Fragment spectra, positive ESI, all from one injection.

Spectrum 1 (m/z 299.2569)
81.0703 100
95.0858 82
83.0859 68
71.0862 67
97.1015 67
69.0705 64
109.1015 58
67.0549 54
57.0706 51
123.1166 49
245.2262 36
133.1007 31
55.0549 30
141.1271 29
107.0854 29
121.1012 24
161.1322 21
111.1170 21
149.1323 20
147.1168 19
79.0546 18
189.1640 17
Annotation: The ion is C18H35O3+. Likely class: Fatty Acyls. Observed at 633 s.
Assigned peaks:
55.0549 = C4H7+
57.0706 = C4H9+
67.0549 = C5H7+
69.0705 = C5H9+
71.0862 = C5H11+
79.0546 = C6H7+
81.0703 = C6H9+
83.0859 = C6H11+
95.0858 = C7H11+
97.1015 = C7H13+
107.0854 = C8H11+
109.1015 = C8H13+
111.1170 = C8H15+
121.1012 = C9H13+
123.1166 = C9H15+
133.1007 = C10H13+
141.1271 = C9H17O+
147.1168 = C11H15+
149.1323 = C11H17+
161.1322 = C12H17+
245.2262 = C18H29+

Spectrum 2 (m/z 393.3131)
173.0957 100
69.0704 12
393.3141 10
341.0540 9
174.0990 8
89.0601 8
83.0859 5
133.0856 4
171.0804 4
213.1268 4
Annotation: The ion is C28H41O+. Observed at 631 s.
Assigned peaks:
69.0704 = C5H9+
83.0859 = C6H11+
171.0804 = C12H11O+
173.0957 = C12H13O+
213.1268 = C15H17O+
393.3141 = C28H41O+ (precursor)

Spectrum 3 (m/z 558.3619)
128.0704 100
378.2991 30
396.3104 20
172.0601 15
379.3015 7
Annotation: Likely formula C29H51NO9 ([M+H]+, ion C29H52NO9+). Likely class: Fatty Acyls. Observed at 630 s.
Ranked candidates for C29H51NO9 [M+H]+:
Epicoccamide, CC(CCCCCCCCCCCCCCOC1OC(CO)C(O)C(O)C1O)C(O)=C1C(=O)C(C)N(C)C1=O (0.30)
other (0.70)
Assigned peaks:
128.0704 = C6H10NO2+
172.0601 = C7H10NO4+
378.2991 = C23H40NO3+
396.3104 = C23H42NO4+

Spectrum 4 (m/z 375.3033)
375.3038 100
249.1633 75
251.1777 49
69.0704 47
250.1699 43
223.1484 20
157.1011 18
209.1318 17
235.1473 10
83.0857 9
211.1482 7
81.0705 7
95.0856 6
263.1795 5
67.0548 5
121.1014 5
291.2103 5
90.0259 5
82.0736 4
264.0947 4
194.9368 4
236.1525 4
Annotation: The ion is C28H39+. Observed at 655 s.
Assigned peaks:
67.0548 = C5H7+
69.0704 = C5H9+
81.0705 = C6H9+
83.0857 = C6H11+
95.0856 = C7H11+
121.1014 = C9H13+
157.1011 = C12H13+
209.1318 = C16H17+
211.1482 = C16H19+
223.1484 = C17H19+
235.1473 = C18H19+
249.1633 = C19H21+
263.1795 = C20H23+
291.2103 = C22H27+
375.3038 = C28H39+ (precursor)

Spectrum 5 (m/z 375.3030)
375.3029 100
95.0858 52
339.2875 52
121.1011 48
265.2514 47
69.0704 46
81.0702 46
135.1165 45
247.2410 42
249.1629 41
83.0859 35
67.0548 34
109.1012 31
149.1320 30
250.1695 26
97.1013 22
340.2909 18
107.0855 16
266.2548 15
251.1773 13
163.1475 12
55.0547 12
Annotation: The ion is C28H39+. This ion alone may not settle the call. Observed at 683 s.
Assigned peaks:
55.0547 = C4H7+
67.0548 = C5H7+
69.0704 = C5H9+
81.0702 = C6H9+
83.0859 = C6H11+
95.0858 = C7H11+
97.1013 = C7H13+
107.0855 = C8H11+
109.1012 = C8H13+
121.1011 = C9H13+
135.1165 = C10H15+
149.1320 = C11H17+
163.1475 = C12H19+
247.2410 = C18H31+
249.1629 = C19H21+
375.3029 = C28H39+ (precursor)

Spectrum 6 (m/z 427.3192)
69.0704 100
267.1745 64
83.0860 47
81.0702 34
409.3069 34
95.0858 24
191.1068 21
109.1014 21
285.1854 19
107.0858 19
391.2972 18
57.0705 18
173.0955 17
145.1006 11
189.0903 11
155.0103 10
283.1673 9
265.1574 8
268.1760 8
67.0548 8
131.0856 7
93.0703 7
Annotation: The ion is C28H43O3+. Likely class: Steroids and steroid derivatives. Observed at 666 s.
Assigned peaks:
57.0705 = C4H9+
67.0548 = C5H7+
69.0704 = C5H9+
81.0702 = C6H9+
83.0860 = C6H11+
93.0703 = C7H9+
95.0858 = C7H11+
107.0858 = C8H11+
109.1014 = C8H13+
131.0856 = C10H11+
145.1006 = C11H13+
173.0955 = C12H13O+
189.0903 = C12H13O2+
191.1068 = C12H15O2+
267.1745 = C19H23O+
285.1854 = C19H25O2+

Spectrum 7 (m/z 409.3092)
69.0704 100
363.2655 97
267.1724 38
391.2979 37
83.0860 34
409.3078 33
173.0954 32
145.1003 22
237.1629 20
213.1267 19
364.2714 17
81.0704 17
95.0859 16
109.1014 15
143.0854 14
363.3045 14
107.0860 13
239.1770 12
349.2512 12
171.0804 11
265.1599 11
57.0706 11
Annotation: The ion is C28H41O2+. May be an in-source fragment of scan 6. Observed at 670 s.
Assigned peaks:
57.0706 = C4H9+
69.0704 = C5H9+
81.0704 = C6H9+
83.0860 = C6H11+
95.0859 = C7H11+
107.0860 = C8H11+
109.1014 = C8H13+
143.0854 = C11H11+
145.1003 = C11H13+
171.0804 = C12H11O+
173.0954 = C12H13O+
213.1267 = C15H17O+
237.1629 = C18H21+
349.2512 = C25H33O+
363.3045 = C27H39+
391.2979 = C28H39O+
409.3078 = C28H41O2+ (precursor)

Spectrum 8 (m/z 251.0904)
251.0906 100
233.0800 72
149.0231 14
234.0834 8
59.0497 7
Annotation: Likely formula C13H14O5 ([M+H]+, ion C13H15O5+). Observed at 632 s.
Ranked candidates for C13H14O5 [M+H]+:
Citrinin, CC1=c2c(C)c(O)c(C(=O)O)c(O)c2=COC1C (0.29)
4-(1,3-benzodioxol-5-yl)-3,3-dimethyl-4-oxobutanoic acid, CC(C)(CC(=O)O)C(=O)c1ccc2c(c1)OCO2 (0.05)
4-(1,3-benzodioxol-5-yl)-2,3-dimethyl-4-oxobutanoic acid, CC(C(=O)O)C(C)C(=O)c1ccc2c(c1)OCO2 (0.05)
4-(1,3-benzodioxol-5-yl)-2,2-dimethyl-4-oxobutanoic acid, CC(C)(CC(=O)c1ccc2c(c1)OCO2)C(=O)O (0.05)
other (0.56)
Assigned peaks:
59.0497 = C3H7O+
149.0231 = C8H5O3+
233.0800 = C13H13O4+
251.0906 = C13H15O5+ (precursor)

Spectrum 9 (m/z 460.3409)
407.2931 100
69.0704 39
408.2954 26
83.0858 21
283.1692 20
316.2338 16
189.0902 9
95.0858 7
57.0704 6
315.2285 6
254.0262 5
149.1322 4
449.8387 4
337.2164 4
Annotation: Likely formula C28H42O4 ([M+NH4]+, ion C28H46NO4+). Observed at 694 s.
Assigned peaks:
57.0704 = C4H9+
69.0704 = C5H9+
83.0858 = C6H11+
95.0858 = C7H11+
149.1322 = C11H17+
189.0902 = C12H13O2+
407.2931 = C28H39O2+

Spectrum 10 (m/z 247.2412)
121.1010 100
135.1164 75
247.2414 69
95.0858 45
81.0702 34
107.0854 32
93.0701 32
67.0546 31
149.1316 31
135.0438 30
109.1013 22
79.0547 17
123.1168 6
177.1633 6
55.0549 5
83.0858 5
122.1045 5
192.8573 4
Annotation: The ion is C18H31+. Observed at 674 s.
Assigned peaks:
55.0549 = C4H7+
67.0546 = C5H7+
79.0547 = C6H7+
81.0702 = C6H9+
83.0858 = C6H11+
93.0701 = C7H9+
95.0858 = C7H11+
107.0854 = C8H11+
109.1013 = C8H13+
121.1010 = C9H13+
123.1168 = C9H15+
135.1164 = C10H15+
149.1316 = C11H17+
177.1633 = C13H21+
247.2414 = C18H31+ (precursor)

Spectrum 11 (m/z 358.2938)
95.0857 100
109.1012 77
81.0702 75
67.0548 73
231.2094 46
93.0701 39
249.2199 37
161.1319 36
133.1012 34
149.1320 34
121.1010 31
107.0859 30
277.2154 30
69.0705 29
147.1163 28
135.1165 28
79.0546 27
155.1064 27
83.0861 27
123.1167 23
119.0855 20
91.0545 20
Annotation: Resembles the [M+NH4]+ spectrum of MG 18:1 (m/z 374.3265); the precursor differs by -CH4. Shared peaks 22, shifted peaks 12. Ion C20H40NO4+, neutral C20H36O4. The formula is firmer than the structure. Observed at 617 s.
Assigned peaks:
67.0548 = C5H7+
69.0705 = C5H9+
79.0546 = C6H7+
81.0702 = C6H9+
83.0861 = C6H11+
91.0545 = C7H7+
93.0701 = C7H9+
95.0857 = C7H11+
107.0859 = C8H11+
109.1012 = C8H13+
119.0855 = C9H11+
121.1010 = C9H13+
123.1167 = C9H15+
133.1012 = C10H13+
135.1165 = C10H15+
147.1163 = C11H15+
149.1320 = C11H17+
161.1319 = C12H17+

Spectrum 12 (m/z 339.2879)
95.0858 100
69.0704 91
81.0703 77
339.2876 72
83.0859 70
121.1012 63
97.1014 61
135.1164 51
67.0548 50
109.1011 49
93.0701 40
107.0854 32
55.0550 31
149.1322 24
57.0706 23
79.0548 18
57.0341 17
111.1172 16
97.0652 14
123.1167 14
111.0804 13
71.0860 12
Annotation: The ion is C21H39O3+. Likely class: Glycerolipids. Observed at 679 s.
Assigned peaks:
55.0550 = C4H7+
57.0341 = C3H5O+
57.0706 = C4H9+
67.0548 = C5H7+
69.0704 = C5H9+
71.0860 = C5H11+
79.0548 = C6H7+
81.0703 = C6H9+
83.0859 = C6H11+
93.0701 = C7H9+
95.0858 = C7H11+
97.0652 = C6H9O+
97.1014 = C7H13+
107.0854 = C8H11+
109.1011 = C8H13+
111.0804 = C7H11O+
111.1172 = C8H15+
121.1012 = C9H13+
123.1167 = C9H15+
135.1164 = C10H15+
149.1322 = C11H17+
339.2876 = C21H39O3+ (precursor)

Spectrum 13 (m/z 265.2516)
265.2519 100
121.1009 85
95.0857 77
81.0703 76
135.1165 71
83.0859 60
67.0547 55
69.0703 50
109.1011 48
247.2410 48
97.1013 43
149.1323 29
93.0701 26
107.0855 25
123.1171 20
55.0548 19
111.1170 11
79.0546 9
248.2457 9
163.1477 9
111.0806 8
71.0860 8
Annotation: The ion is C18H33O+. Likely class: Fatty Acyls. Observed at 669 s.
Assigned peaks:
55.0548 = C4H7+
67.0547 = C5H7+
69.0703 = C5H9+
71.0860 = C5H11+
79.0546 = C6H7+
81.0703 = C6H9+
83.0859 = C6H11+
93.0701 = C7H9+
95.0857 = C7H11+
97.1013 = C7H13+
107.0855 = C8H11+
109.1011 = C8H13+
111.0806 = C7H11O+
111.1170 = C8H15+
121.1009 = C9H13+
123.1171 = C9H15+
135.1165 = C10H15+
149.1323 = C11H17+
163.1477 = C12H19+
247.2410 = C18H31+
265.2519 = C18H33O+ (precursor)

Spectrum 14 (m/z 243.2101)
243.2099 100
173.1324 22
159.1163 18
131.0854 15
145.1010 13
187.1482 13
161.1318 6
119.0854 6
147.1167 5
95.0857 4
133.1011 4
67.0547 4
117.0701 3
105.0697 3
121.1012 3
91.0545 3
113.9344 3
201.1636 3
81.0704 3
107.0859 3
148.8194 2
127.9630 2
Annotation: The ion is C18H27+. Observed at 615 s.
Assigned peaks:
67.0547 = C5H7+
81.0704 = C6H9+
91.0545 = C7H7+
95.0857 = C7H11+
105.0697 = C8H9+
107.0859 = C8H11+
117.0701 = C9H9+
119.0854 = C9H11+
121.1012 = C9H13+
131.0854 = C10H11+
133.1011 = C10H13+
145.1010 = C11H13+
147.1167 = C11H15+
159.1163 = C12H15+
161.1318 = C12H17+
173.1324 = C13H17+
187.1482 = C14H19+
201.1636 = C15H21+
243.2099 = C18H27+ (precursor)

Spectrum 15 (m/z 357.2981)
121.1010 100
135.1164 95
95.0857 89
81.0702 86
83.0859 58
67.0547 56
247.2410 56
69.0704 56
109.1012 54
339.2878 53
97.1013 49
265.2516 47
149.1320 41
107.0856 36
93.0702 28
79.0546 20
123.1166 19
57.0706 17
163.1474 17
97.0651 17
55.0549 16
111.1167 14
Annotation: The ion is C21H41O4+. Likely class: Glycerolipids. Observed at 680 s.
Assigned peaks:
55.0549 = C4H7+
57.0706 = C4H9+
67.0547 = C5H7+
69.0704 = C5H9+
79.0546 = C6H7+
81.0702 = C6H9+
83.0859 = C6H11+
93.0702 = C7H9+
95.0857 = C7H11+
97.0651 = C6H9O+
97.1013 = C7H13+
107.0856 = C8H11+
109.1012 = C8H13+
111.1167 = C8H15+
121.1010 = C9H13+
123.1166 = C9H15+
135.1164 = C10H15+
149.1320 = C11H17+
163.1474 = C12H19+
247.2410 = C18H31+
265.2516 = C18H33O+
339.2878 = C21H39O3+

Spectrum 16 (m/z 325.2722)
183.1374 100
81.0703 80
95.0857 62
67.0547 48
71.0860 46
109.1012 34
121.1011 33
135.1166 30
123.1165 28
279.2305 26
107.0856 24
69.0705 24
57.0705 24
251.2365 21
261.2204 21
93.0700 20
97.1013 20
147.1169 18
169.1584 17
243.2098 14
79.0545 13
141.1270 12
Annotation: The ion is C20H37O3+. Observed at 688 s.
Assigned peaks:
57.0705 = C4H9+
67.0547 = C5H7+
69.0705 = C5H9+
71.0860 = C5H11+
79.0545 = C6H7+
81.0703 = C6H9+
93.0700 = C7H9+
95.0857 = C7H11+
97.1013 = C7H13+
107.0856 = C8H11+
109.1012 = C8H13+
121.1011 = C9H13+
123.1165 = C9H15+
135.1166 = C10H15+
141.1270 = C9H17O+
147.1169 = C11H15+
169.1584 = C11H21O+
183.1374 = C11H19O2+
243.2098 = C18H27+
251.2365 = C17H31O+
261.2204 = C18H29O+
279.2305 = C18H31O2+

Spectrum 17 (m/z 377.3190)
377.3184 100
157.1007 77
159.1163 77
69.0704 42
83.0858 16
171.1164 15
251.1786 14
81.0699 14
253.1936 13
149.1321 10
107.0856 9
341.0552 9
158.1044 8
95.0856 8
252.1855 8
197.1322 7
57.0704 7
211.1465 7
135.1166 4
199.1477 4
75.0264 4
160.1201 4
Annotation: The ion is C28H41+. Observed at 664 s.
Ranked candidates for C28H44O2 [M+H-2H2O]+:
CC1=C(C=CC2=CCCC3(C)C2CCC3C(C)C=CC(C)C(C)C)CC(O)CC1O (0.06)
CC(C)C(C)C=CC(C)C1CCC2C3=C(CCC21C)C1(C)CCC(O)CC1(O)C=C3 (in silico) (0.05)
other (0.89)
Assigned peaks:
57.0704 = C4H9+
69.0704 = C5H9+
81.0699 = C6H9+
83.0858 = C6H11+
95.0856 = C7H11+
107.0856 = C8H11+
135.1166 = C10H15+
149.1321 = C11H17+
157.1007 = C12H13+
159.1163 = C12H15+
171.1164 = C13H15+
197.1322 = C15H17+
199.1477 = C15H19+
251.1786 = C19H23+
377.3184 = C28H41+ (precursor)

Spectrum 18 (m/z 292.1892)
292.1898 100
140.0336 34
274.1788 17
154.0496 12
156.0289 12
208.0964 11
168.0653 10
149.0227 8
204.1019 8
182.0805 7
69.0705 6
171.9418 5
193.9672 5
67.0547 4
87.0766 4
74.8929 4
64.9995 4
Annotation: Likely formula C17H25NO3 ([M+H]+, ion C17H26NO3+). Observed at 618 s.
Ranked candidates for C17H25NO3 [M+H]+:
Fusaricide, CCC1Oc2ccn(O)c(=O)c2C2C(C)CC(C)CC12C (0.48)
Chromenopyridin A, COn1ccc2c(c1=O)C1C(C)CC(C)CC1(C)C(C)O2 (0.11)
other (0.41)
Assigned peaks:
67.0547 = C5H7+
69.0705 = C5H9+
140.0336 = C6H6NO3+
149.0227 = C8H5O3+
154.0496 = C7H8NO3+
168.0653 = C8H10NO3+
182.0805 = C9H12NO3+
204.1019 = C12H14NO2+
208.0964 = C11H14NO3+
274.1788 = C17H24NO2+
292.1898 = C17H26NO3+ (precursor)

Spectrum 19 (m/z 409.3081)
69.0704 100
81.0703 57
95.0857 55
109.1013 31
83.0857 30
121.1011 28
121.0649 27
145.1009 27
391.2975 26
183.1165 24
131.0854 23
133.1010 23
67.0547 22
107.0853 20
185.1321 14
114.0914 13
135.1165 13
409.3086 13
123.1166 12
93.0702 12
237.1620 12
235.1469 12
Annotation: The ion is C28H41O2+. Observed at 617 s.
Assigned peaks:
67.0547 = C5H7+
69.0704 = C5H9+
81.0703 = C6H9+
83.0857 = C6H11+
93.0702 = C7H9+
95.0857 = C7H11+
107.0853 = C8H11+
109.1013 = C8H13+
121.0649 = C8H9O+
121.1011 = C9H13+
123.1166 = C9H15+
131.0854 = C10H11+
133.1010 = C10H13+
135.1165 = C10H15+
145.1009 = C11H13+
183.1165 = C14H15+
185.1321 = C14H17+
409.3086 = C28H41O2+ (precursor)

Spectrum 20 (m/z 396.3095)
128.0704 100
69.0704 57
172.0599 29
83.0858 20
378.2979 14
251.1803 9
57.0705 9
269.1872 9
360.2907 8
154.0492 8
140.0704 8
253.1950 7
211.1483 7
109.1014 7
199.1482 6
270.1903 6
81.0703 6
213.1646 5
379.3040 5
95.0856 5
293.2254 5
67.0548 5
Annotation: The ion is C23H42NO4+. Observed at 672 s.
Assigned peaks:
57.0705 = C4H9+
67.0548 = C5H7+
69.0704 = C5H9+
81.0703 = C6H9+
83.0858 = C6H11+
95.0856 = C7H11+
109.1014 = C8H13+
128.0704 = C6H10NO2+
140.0704 = C7H10NO2+
154.0492 = C7H8NO3+
172.0599 = C7H10NO4+
199.1482 = C15H19+
211.1483 = C16H19+
213.1646 = C16H21+
293.2254 = C22H29+
360.2907 = C23H38NO2+

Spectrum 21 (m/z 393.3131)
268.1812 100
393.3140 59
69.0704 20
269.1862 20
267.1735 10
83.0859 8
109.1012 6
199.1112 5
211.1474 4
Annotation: The ion is C28H41O+. Observed at 664 s.
Assigned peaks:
69.0704 = C5H9+
83.0859 = C6H11+
109.1012 = C8H13+
199.1112 = C14H15O+
211.1474 = C16H19+
267.1735 = C19H23O+
268.1812 = C19H24O+•
393.3140 = C28H41O+ (precursor)

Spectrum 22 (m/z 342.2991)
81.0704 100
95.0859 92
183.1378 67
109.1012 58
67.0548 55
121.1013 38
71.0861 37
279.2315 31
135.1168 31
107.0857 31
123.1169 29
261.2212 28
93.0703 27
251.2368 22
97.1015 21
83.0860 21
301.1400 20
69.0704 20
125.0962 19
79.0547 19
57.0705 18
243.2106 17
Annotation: Likely formula C20H36O3 ([M+NH4]+, ion C20H40NO3+). Observed at 687 s.
Assigned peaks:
57.0705 = C4H9+
67.0548 = C5H7+
69.0704 = C5H9+
71.0861 = C5H11+
79.0547 = C6H7+
81.0704 = C6H9+
83.0860 = C6H11+
93.0703 = C7H9+
95.0859 = C7H11+
97.1015 = C7H13+
107.0857 = C8H11+
109.1012 = C8H13+
121.1013 = C9H13+
123.1169 = C9H15+
125.0962 = C8H13O+
135.1168 = C10H15+
183.1378 = C11H19O2+
243.2106 = C18H27+
251.2368 = C17H31O+
261.2212 = C18H29O+
279.2315 = C18H31O2+

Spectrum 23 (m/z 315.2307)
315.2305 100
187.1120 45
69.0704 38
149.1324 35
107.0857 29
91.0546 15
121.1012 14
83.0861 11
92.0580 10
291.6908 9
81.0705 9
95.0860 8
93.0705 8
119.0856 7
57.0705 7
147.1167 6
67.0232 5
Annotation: The ion is C21H31O2+. Observed at 692 s.
Assigned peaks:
57.0705 = C4H9+
69.0704 = C5H9+
81.0705 = C6H9+
83.0861 = C6H11+
91.0546 = C7H7+
93.0705 = C7H9+
95.0860 = C7H11+
107.0857 = C8H11+
119.0856 = C9H11+
121.1012 = C9H13+
147.1167 = C11H15+
149.1324 = C11H17+
187.1120 = C13H15O+
315.2305 = C21H31O2+ (precursor)

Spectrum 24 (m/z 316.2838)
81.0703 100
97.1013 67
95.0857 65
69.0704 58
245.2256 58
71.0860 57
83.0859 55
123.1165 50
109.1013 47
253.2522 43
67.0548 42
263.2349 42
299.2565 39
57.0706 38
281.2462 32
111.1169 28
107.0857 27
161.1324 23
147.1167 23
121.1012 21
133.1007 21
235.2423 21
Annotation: Likely formula C18H34O3 ([M+NH4]+, ion C18H38NO3+). Observed at 636 s.
Ranked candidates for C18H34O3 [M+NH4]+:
FA 18:1+1O, CCCCCCCCC1OC1CCCCCCCC(=O)O (0.30)
10-Oxooctadecanoic acid, CCCCCCCCC(=O)CCCCCCCCC(=O)O (0.09)
other (0.61)
Assigned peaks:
57.0706 = C4H9+
67.0548 = C5H7+
69.0704 = C5H9+
71.0860 = C5H11+
81.0703 = C6H9+
83.0859 = C6H11+
95.0857 = C7H11+
97.1013 = C7H13+
107.0857 = C8H11+
109.1013 = C8H13+
111.1169 = C8H15+
121.1012 = C9H13+
123.1165 = C9H15+
133.1007 = C10H13+
147.1167 = C11H15+
161.1324 = C12H17+
235.2423 = C17H31+
245.2256 = C18H29+
253.2522 = C17H33O+
281.2462 = C18H33O2+

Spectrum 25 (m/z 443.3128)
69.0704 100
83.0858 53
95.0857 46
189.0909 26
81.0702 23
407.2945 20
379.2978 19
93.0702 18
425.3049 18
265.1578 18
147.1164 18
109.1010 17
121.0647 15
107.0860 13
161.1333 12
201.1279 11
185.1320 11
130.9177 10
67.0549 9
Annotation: Ion formula probably C28H43O4+. Observed at 619 s.
Assigned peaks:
67.0549 = C5H7+
69.0704 = C5H9+
81.0702 = C6H9+
83.0858 = C6H11+
93.0702 = C7H9+
95.0857 = C7H11+
107.0860 = C8H11+
109.1010 = C8H13+
121.0647 = C8H9O+
147.1164 = C11H15+
161.1333 = C12H17+
185.1320 = C14H17+
189.0909 = C12H13O2+
201.1279 = C14H17O+
379.2978 = C27H39O+
407.2945 = C28H39O2+
425.3049 = C28H41O3+

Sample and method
The study covers: Bacteria, Fungi
Acquired on: Q Exactive Plus
Preparation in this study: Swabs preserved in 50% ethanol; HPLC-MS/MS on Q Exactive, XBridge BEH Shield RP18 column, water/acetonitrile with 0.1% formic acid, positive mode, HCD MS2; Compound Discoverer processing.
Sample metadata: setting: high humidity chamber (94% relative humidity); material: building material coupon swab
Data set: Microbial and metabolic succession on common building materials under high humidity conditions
